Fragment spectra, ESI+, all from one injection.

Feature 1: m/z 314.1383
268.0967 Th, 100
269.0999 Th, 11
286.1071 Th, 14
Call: C18H19NO4, seen as [M+H]+; assigned to Coumarin 314, CCOC(=O)c1cc2cc3c4c(c2oc1=O)CCCN4CCC3. Eluted at 369 s.
Ranked candidates for C18H19NO4 [M+H]+: Coumarin 314, CCOC(=O)c1cc2cc3c4c(c2oc1=O)CCCN4CCC3 0.93; other 0.07
Peak assignments: 268.0967 = C16H14NO3+ (C2H6O lost); 286.1071 = C16H16NO4+ (C2H4 lost)

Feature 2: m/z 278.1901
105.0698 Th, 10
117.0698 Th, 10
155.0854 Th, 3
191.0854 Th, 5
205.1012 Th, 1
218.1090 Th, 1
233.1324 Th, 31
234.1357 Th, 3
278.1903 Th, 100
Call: Neutral formula C20H23N ([M+H]+); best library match Amitriptyline, SMILES CN(C)CCC=C1c2ccccc2CCc2ccccc21. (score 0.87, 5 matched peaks). Eluted at 281 s.
Peak assignments: 105.0698 = C8H9+; 117.0698 = C9H9+; 155.0854 = C12H11+; 191.0854 = C15H11+ (C5H13N lost); 233.1324 = C18H17+ (C2H7N lost); 278.1903 = C20H24N+ precursor

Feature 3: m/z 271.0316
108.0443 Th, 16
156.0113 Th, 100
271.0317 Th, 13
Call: C9H10N4O2S2, seen as [M+H]+; assigned to sulfamethizole, Cc1nnc(NS(=O)(=O)c2ccc(N)cc2)s1. Eluted at 140 s.
Ranked candidates for C9H10N4O2S2 [M+H]+: sulfamethizole, Cc1nnc(NS(=O)(=O)c2ccc(N)cc2)s1 0.93; other 0.07
Peak assignments: 108.0443 = C6H6NO+; 156.0113 = C6H6NO2S+ (piece *S(=O)(=O)c1ccc(N)cc1); 271.0317 = C9H11N4O2S2+ precursor

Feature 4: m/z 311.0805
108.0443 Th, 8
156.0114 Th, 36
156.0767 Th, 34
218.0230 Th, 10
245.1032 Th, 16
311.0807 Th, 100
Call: Neutral formula C12H14N4O4S ([M+H]+); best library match Sulfadimethoxine, SMILES COc1cc(NS(=O)(=O)c2ccc(N)cc2)nc(OC)n1. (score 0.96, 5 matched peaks). Eluted at 228 s.
Peak assignments: 108.0443 = C6H6NO+; 156.0114 = C6H6NO2S+ (piece *S(=O)(=O)c1ccc(N)cc1); 156.0767 = C6H10N3O2+ (piece *Nc1cc(OC)nc(OC)n1); 218.0230 = C6H8N3O4S+ (piece *S(=O)(=O)Nc1cc(OC)nc(OC)n1); 245.1032 = C12H13N4O2+ (H2O2S lost); 311.0807 = C12H15N4O4S+ precursor

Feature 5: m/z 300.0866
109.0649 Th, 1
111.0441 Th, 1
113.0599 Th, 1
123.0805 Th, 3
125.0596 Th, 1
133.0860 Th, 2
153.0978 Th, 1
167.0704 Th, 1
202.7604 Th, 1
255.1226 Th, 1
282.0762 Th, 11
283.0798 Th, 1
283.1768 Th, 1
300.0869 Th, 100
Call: Ion C16H14NO5+, likely [M+H]+ of C16H13NO5; structure open. Eluted at 290 s.
Peak assignments: 109.0649 = C7H9O+; 111.0441 = C6H7O2+; 113.0599 = C6H9O2+; 125.0596 = C7H9O2+; 282.0762 = C16H12NO4+ (H2O lost); 300.0869 = C16H14NO5+ precursor

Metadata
Instrument: Q Exactive
Study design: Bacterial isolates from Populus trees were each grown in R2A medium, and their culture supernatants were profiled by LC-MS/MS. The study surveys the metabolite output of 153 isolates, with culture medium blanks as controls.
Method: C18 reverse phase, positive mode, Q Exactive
Run type: pooled QC
Dataset: Populus trees 153 microbial isolates
MassIVE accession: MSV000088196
